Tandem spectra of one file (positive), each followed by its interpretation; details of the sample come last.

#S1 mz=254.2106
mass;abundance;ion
81.070;14;C6H9+
83.086;13;C6H11+
93.070;11;C7H9+
95.086;19;C7H11+
97.065;7;C6H9O+
99.081;7;C6H11O+
100.112;100;C6H14N+
101.116;7;
107.086;12;C8H11+
109.101;44;C8H13+
111.081;8;C7H11O+
119.086;11;C9H11+
121.101;12;
133.101;7;
135.117;9;C10H15+
137.096;7;C9H13O+
155.106;14;C9H15O2+ (C6H13N lost)
172.133;8;C9H18NO2+ (C6H10 lost)
173.117;25;
219.138;7;
237.184;8;C15H25O2+ (NH3 lost)
254.211;98;C15H28NO2+ precursor
-> Composition C15H28NO2+; not identified further. Retention 4.2 min.

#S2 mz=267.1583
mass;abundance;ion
81.070;81;C6H9+
85.065;70;C5H9O+
93.070;75;C7H9+
95.086;100;C7H11+
97.065;48;C6H9O+
99.044;88;C5H7O2+
105.070;54;C8H9+
107.086;82;C8H11+
109.065;55;C7H9O+
109.103;51;
119.086;52;C9H11+
121.101;69;
123.081;52;
133.101;51;
135.080;47;
135.117;44;C10H15+
145.101;51;C11H13+
147.117;44;C11H15+
231.138;81;C15H19O2+ (2 H2O lost)
249.152;72;
249.188;51;
251.071;52;
-> Composition C15H23O4+; not identified further. Retention 4.1 min.
Ranked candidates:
0.14 CC1=COC2OC3(C)CCC4C(C)CCC1C24OO3 as [M+H]+
0.09 Dihydroartemisinin, CC1CCC2C(C)C(O)OC3OC4(C)CCC1C32OO4 as [M+H-H2O]+
0.04 CC1CCC2C(C)C(O)OC3OCC4(C)CC1C32OO4 as [M+H-H2O]+
0.73 none of these

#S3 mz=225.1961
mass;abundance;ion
81.070;1;
83.086;5;C6H11+
95.049;1;
95.086;1;
100.112;40;C6H14N+
101.116;3;
107.086;1;
109.101;1;
121.101;1;
125.096;1;
143.118;8;C7H15N2O+ (C6H10 lost)
144.122;1;
151.112;1;
207.138;1;
225.196;100;C13H25N2O+ precursor
-> C13H24N2O, seen as [M+H]+; assigned to Dicyclohexylurea, O=C(NC1CCCCC1)NC1CCCCC1. Retention 4.2 min.
Ranked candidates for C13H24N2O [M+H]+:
0.97 Dicyclohexylurea, O=C(NC1CCCCC1)NC1CCCCC1
0.03 none of these

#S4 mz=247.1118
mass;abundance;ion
89.024;7;
91.055;16;C7H7+
93.070;4;
99.081;4;
105.070;4;C8H9+
117.070;6;C9H9+
119.086;5;
124.087;21;
131.086;4;
133.101;4;
145.101;5;
169.065;5;C12H9O+ (C6H6 lost)
175.058;5;
201.127;5;
219.116;6;C17H15+ (CO lost)
228.093;7;
229.101;100;C18H13+ (H2O lost)
229.158;4;
230.104;22;
231.101;4;
231.174;6;
247.111;45;C18H15O+ precursor
-> Composition C18H15O+; not identified further. Retention 4.5 min.

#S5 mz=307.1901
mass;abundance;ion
81.070;42;C6H9+
89.060;100;
93.070;38;C7H9+
95.086;51;C7H11+
105.070;28;C8H9+
107.086;40;C8H11+
109.065;21;C7H9O+
109.101;37;C8H13+
119.086;31;C9H11+
121.101;34;
123.081;21;
133.086;36;
133.101;27;
135.080;20;
135.117;23;C10H15+
145.101;22;C11H13+
147.117;22;C11H15+
195.122;27;
273.189;20;
289.185;28;
291.200;41;
307.194;48;C18H27O4+ precursor
-> Ion formula probably C18H27O4+. Another ion of the same compound would help confirm this. Retention 4.8 min.

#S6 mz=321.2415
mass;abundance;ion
81.070;74;C6H9+
85.065;50;C5H9O+
93.070;90;C7H9+
95.086;100;C7H11+
99.044;40;C5H7O2+
105.070;51;C8H9+
107.086;68;C8H11+
109.101;60;C8H13+
111.081;35;C7H11O+
119.086;64;C9H11+
121.101;91;
131.086;36;C10H11+
133.101;61;
135.117;47;C10H15+
145.101;47;C11H13+
147.117;49;C11H15+
151.112;40;C10H15O+
159.117;50;C12H15+
161.133;36;C12H17+
175.148;61;C13H19+
221.080;43;
305.182;33;
-> Composition C20H33O3+; not identified further. Retention 4.6 min.

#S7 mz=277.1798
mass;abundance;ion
81.070;20;C6H9+
91.055;19;C7H7+
93.070;21;C7H9+
95.086;28;C7H11+
97.066;15;
105.070;27;C8H9+
107.086;23;C8H11+
109.065;32;C7H9O+
109.101;18;C8H13+
119.086;20;C9H11+
121.101;39;
123.081;46;
131.086;16;C10H11+
133.101;18;
145.101;16;C11H13+
149.096;15;
173.133;17;
213.164;21;C16H21+ (CH2O2 + H2O lost)
231.174;52;C16H23O+ (CH2O2 lost)
233.136;15;
259.170;16;C17H23O2+ (H2O lost)
277.180;100;C17H25O3+ precursor
-> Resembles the [M+H]+ spectrum of pinusolidic acid (C=C1CCC2C(C)(C(=O)O)CCCC2(C)C1CCC1=CCOC1=O, m/z 333.2060); the precursor differs by -C3H4O. (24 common, 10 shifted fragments) That gives C17H24O3 ([M+H]+). Treat the relationship as a lead only. Retention 4.0 min.

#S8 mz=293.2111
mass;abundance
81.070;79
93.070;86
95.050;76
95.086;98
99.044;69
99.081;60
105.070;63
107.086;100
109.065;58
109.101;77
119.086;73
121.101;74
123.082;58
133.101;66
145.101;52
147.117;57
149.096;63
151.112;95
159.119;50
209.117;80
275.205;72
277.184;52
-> No annotation. Retention 4.1 min.

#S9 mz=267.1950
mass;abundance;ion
81.070;91;C6H9+
83.086;34;C6H11+
85.065;38;C5H9O+
93.070;63;C7H9+
95.086;100;C7H11+
98.985;84;
99.044;35;C5H7O2+
105.070;37;C8H9+
107.087;63;
109.101;76;C8H13+
111.081;34;C7H11O+
119.086;40;C9H11+
121.101;75;
123.081;33;
123.117;45;C9H15+
125.096;31;
133.101;46;
135.117;49;C10H15+
147.117;35;C11H15+
153.091;34;C9H13O2+
249.185;68;C16H25O2+ (H2O lost)
251.201;47;
-> Composition C16H27O3+; not identified further. Retention 4.7 min.

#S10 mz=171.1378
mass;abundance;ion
79.055;2;C6H7+ (C4H12O2 lost)
81.070;2;C6H9+ (C4H10O2 lost)
83.086;5;C6H11+ (C4H8O2 lost)
89.071;6;
91.055;2;C7H7+ (C3H12O2 lost)
93.070;2;C7H9+ (C3H10O2 lost)
95.049;2;
95.086;2;C7H11+ (C3H8O2 lost)
97.065;2;C6H9O+ (C4H10O lost)
97.102;4;C7H13+ (C3H6O2 lost)
101.060;6;C5H9O2+ (C5H10 lost)
107.086;3;C8H11+ (C2H8O2 lost)
109.102;3;C8H13+ (C2H6O2 lost)
117.070;2;
125.096;3;
129.070;3;
129.091;2;C7H13O2+ (C3H6 lost)
131.086;3;
143.085;4;
145.103;3;
156.096;2;
171.138;100;C10H19O2+ precursor
-> Likely formula C10H18O2 ([M+H]+, ion C10H19O2+). Retention 4.4 min.

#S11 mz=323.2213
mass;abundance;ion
81.070;27;C6H9+
85.065;15;C5H9O+
89.060;100;
93.070;23;C7H9+
95.086;35;C7H11+
105.070;13;C8H9+
107.086;22;C8H11+
109.065;12;C7H9O+
109.101;24;C8H13+
119.086;17;C9H11+
121.101;21;
123.117;13;C9H15+
131.086;12;C10H11+
133.086;44;
133.101;14;
135.117;16;C10H15+
145.101;12;C11H13+
147.117;12;C11H15+
195.122;54;
277.216;15;C18H29O2+ (CH2O2 lost)
305.216;16;
307.248;43;
-> Composition C19H31O4+; not identified further. Retention 4.8 min.

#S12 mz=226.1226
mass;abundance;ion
81.070;2;
83.086;1;
91.055;100;C7H7+
92.058;9;
93.070;1;
95.086;2;
97.102;1;
99.081;1;
107.086;2;
109.101;3;
121.101;1;
123.081;1;
125.096;2;
133.101;1;
148.076;10;C9H10NO+ (C6H6 lost)
149.079;1;
151.112;1;
181.101;11;C14H13+ (CH3NO lost)
182.104;2;
209.132;1;
209.153;2;
226.122;20;C15H16NO+ precursor
-> Composition C15H16NO+; not identified further. Retention 4.5 min.

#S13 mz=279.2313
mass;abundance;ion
81.070;98;C6H9+
93.070;63;C7H9+
95.086;100;C7H11+
105.070;42;C8H9+
107.086;59;C8H11+
109.065;51;C7H9O+
109.101;68;C8H13+
119.086;49;C9H11+
121.101;78;
123.118;33;
125.060;32;C7H9O2+
133.101;47;
135.117;55;C10H15+
145.101;33;C11H13+
147.117;40;C11H15+
159.119;30;
167.994;32;
174.055;39;
175.148;57;C13H19+
188.070;46;
245.153;32;
261.189;33;
-> Composition C18H31O2+; not identified further. Retention 4.5 min.

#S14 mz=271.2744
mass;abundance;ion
81.070;8;C6H9+
83.086;4;
93.070;4;C7H9+
95.086;10;C7H11+
105.070;4;
107.086;4;
109.101;8;C8H13+
119.086;4;
121.101;4;
123.117;3;
133.101;4;
145.101;4;
147.117;4;
157.101;3;
183.174;3;
240.232;100;C15H30NO+ (CH5N lost)
241.235;21;
253.122;5;
254.211;3;
254.248;14;C16H32NO+ (NH3 lost)
255.138;9;
271.274;37;C16H35N2O+ precursor
-> Likely formula C16H34N2O ([M+H]+, ion C16H35N2O+). Retention 4.4 min.
Ranked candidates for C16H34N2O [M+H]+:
0.25 N-[3-(methylamino)propyl]dodecanamide, CCCCCCCCCCCC(=O)NCCCNC
0.75 none of these

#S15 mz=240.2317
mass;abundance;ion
81.070;7;C6H9+
83.086;4;C6H11+
85.065;3;C5H9O+
93.070;3;C7H9+
95.086;12;C7H11+
97.065;2;C6H9O+
97.102;2;C7H13+
99.081;3;C6H11O+
107.086;5;C8H11+
109.101;7;C8H13+
119.086;2;C9H11+
121.101;6;
123.117;3;C9H15+
135.117;3;
147.117;4;
163.148;2;C12H19+ (C3H11NO lost)
177.164;3;C13H21+ (C2H9NO lost)
183.174;4;C12H23O+ (C3H7N lost)
187.148;3;
205.162;3;
223.169;7;
240.232;100;C15H30NO+ precursor
-> Composition C15H30NO+; not identified further. Retention 4.4 min.

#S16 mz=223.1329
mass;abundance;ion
81.070;4;C6H9+
89.060;3;
93.070;4;
95.050;5;C6H7O+
95.086;5;C7H11+
99.044;3;
105.034;6;C7H5O+
105.070;3;
107.049;14;C7H7O+
107.086;5;C8H11+
109.065;3;
109.101;3;
119.086;3;
121.101;4;
135.080;100;
136.084;12;
137.096;3;
147.117;3;
161.096;3;
205.122;3;
207.137;4;
223.132;17;C13H19O3+ precursor
-> Composition C13H19O3+; not identified further. Retention 4.1 min.

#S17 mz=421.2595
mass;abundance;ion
81.070;15;C6H9+
91.056;8;
93.070;12;C7H9+
95.050;8;C6H7O+
95.086;17;C7H11+
99.044;10;C5H7O2+
105.070;10;C8H9+
107.086;15;C8H11+
109.066;9;
109.103;12;
119.086;11;C9H11+
121.101;11;
123.082;8;
125.098;9;
131.086;7;C10H11+
133.103;11;
145.101;10;C11H13+
147.117;8;C11H15+
149.096;13;
159.119;8;
285.221;11;C20H29O+
421.257;100;C24H37O6+ precursor
-> Composition C24H37O6+; not identified further. Retention 4.5 min.

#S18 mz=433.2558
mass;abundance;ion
79.055;13;C6H7+
81.070;25;C6H9+
93.070;25;C7H9+
95.049;15;C6H7O+
95.086;28;C7H11+
99.044;18;C5H7O2+
105.071;17;
107.086;31;C8H11+
109.065;16;C7H9O+
109.101;22;C8H13+
119.086;23;C9H11+
121.101;20;
123.081;15;
125.096;20;
131.086;15;C10H11+
133.101;18;
135.082;13;
145.101;18;C11H13+
155.068;20;
159.119;16;
335.123;13;
433.256;100;C25H37O6+ precursor
-> Composition C25H37O6+; not identified further. Retention 4.7 min.

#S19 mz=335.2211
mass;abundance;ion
81.070;68;C6H9+
85.065;51;C5H9O+
93.070;84;C7H9+
95.086;87;C7H11+
99.044;48;C5H7O2+
105.070;54;C8H9+
107.086;100;C8H11+
109.066;53;
109.101;57;C8H13+
119.086;66;C9H11+
121.103;57;
123.081;64;
125.096;74;
131.086;46;C10H11+
133.101;66;
135.080;48;
145.101;59;C11H13+
147.117;52;C11H15+
151.112;86;C10H15O+
159.117;59;C12H15+
211.094;45;
335.225;55;C20H31O4+ precursor
-> Composition C20H31O4+; not identified further. Retention 4.1 min.

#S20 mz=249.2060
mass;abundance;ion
81.070;24;C6H9+
85.065;19;C5H9O+
93.070;24;C7H9+
95.086;28;C7H11+
99.044;28;C5H7O2+
105.070;27;C8H9+
107.086;23;C8H11+
115.112;100;C7H15O+
117.091;56;C6H13O2+
119.086;19;C9H11+
121.101;19;
131.086;21;
133.103;23;
145.101;22;
147.117;20;C11H15+
157.101;17;
173.135;18;
173.156;59;
175.112;26;
205.065;21;
215.143;19;
233.153;33;
-> Likely formula C13H28O4 ([M+H]+, ion C13H29O4+). Retention 4.0 min.

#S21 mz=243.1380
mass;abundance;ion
81.070;11;C6H9+
91.055;9;C7H7+
95.086;8;C7H11+
97.102;10;C7H13+
117.070;10;C9H9+
125.096;11;
129.070;20;C10H9+
141.070;14;C11H9+
143.086;10;C11H11+
155.085;14;C12H11+ (C4H8O2 lost)
169.101;9;C13H13+ (C3H6O2 lost)
181.101;20;C14H13+ (C2H6O2 lost)
183.081;8;C13H11O+ (C3H8O lost)
183.117;42;C14H15+ (C2H4O2 lost)
184.120;9;
197.096;9;C14H13O+ (C2H6O lost)
197.132;16;C15H17+ (CH2O2 lost)
207.117;19;C16H15+ (2 H2O lost)
225.092;14;
225.127;35;C16H17O+ (H2O lost)
226.131;8;
243.138;100;C16H19O2+ precursor
-> Composition C16H19O2+; not identified further. Retention 4.3 min.

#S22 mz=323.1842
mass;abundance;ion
81.070;80;C6H9+
93.070;100;C7H9+
95.049;57;C6H7O+
95.086;99;C7H11+
97.065;55;C6H9O+
99.044;61;C5H7O2+
105.071;57;
107.086;93;C8H11+
109.065;66;C7H9O+
109.101;70;C8H13+
111.081;67;C7H11O+
119.086;85;C9H11+
121.101;71;
123.081;71;
125.096;53;
131.087;52;
133.103;67;
135.080;66;
145.101;50;C11H13+
149.096;54;
153.091;59;C9H13O2+
289.184;59;
-> Ion formula probably C18H27O5+. Retention 4.1 min.

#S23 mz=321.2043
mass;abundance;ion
81.070;69;C6H9+
85.065;52;C5H9O+
93.070;100;C7H9+
95.086;93;C7H11+
99.044;36;C5H7O2+
105.071;55;
107.087;63;
109.065;37;C7H9O+
109.101;56;C8H13+
119.086;64;C9H11+
121.101;90;
123.081;31;
133.101;72;
135.117;46;C10H15+
145.101;38;C11H13+
147.117;47;C11H15+
151.112;35;C10H15O+
159.117;49;C12H15+
161.132;38;C12H17+
175.148;67;C13H19+
221.084;38;
321.208;57;C19H29O4+ precursor
-> Formula only (level 4): ion C19H29O4+; adduct uncertain. Retention 4.6 min.

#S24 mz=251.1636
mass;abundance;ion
81.070;65;C6H9+
85.065;74;C5H9O+
93.070;72;C7H9+
95.086;83;C7H11+
99.044;89;C5H7O2+
105.070;72;C8H9+
107.086;79;C8H11+
109.101;54;C8H13+
119.086;62;C9H11+
121.101;50;
123.081;47;
131.086;39;C10H11+
133.101;80;
135.080;38;
145.101;39;C11H13+
147.117;60;C11H15+
157.101;54;C12H13+ (C3H10O3 lost)
173.132;47;C13H17+ (C2H6O3 lost)
175.112;89;C12H15O+ (C3H8O2 lost)
215.143;52;C15H19O+ (2 H2O lost)
233.153;100;C15H21O2+ (H2O lost)
251.163;85;C15H23O3+ precursor
-> Likely formula C15H22O3 ([M+H]+, ion C15H23O3+). Retention 4.1 min.

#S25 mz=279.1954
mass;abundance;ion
81.070;37;C6H9+
89.060;100;
93.070;22;C7H9+
95.086;40;C7H11+
105.071;17;
107.086;23;C8H11+
109.065;22;C7H9O+
109.101;27;C8H13+
119.086;19;C9H11+
121.101;24;
123.117;16;C9H15+
131.086;12;C10H11+
133.088;33;
133.103;15;
135.117;16;C10H15+
147.117;16;C11H15+
151.096;69;
237.127;12;
261.095;12;
261.189;19;
263.226;35;
279.199;27;C17H27O3+ precursor
-> Composition C17H27O3+; not identified further. Retention 4.8 min.

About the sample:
Organism listed for the study: Bike
Acquired on: Q Exactive
Study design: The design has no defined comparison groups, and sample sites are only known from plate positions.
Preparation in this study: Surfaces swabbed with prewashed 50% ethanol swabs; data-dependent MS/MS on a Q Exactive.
Setting: bike and helmet surfaces
Material: swab of bike, helmet or lock surface
Extract: 50% ethanol swab
Project: Wide MS Course Human Habitat Group 1
MassIVE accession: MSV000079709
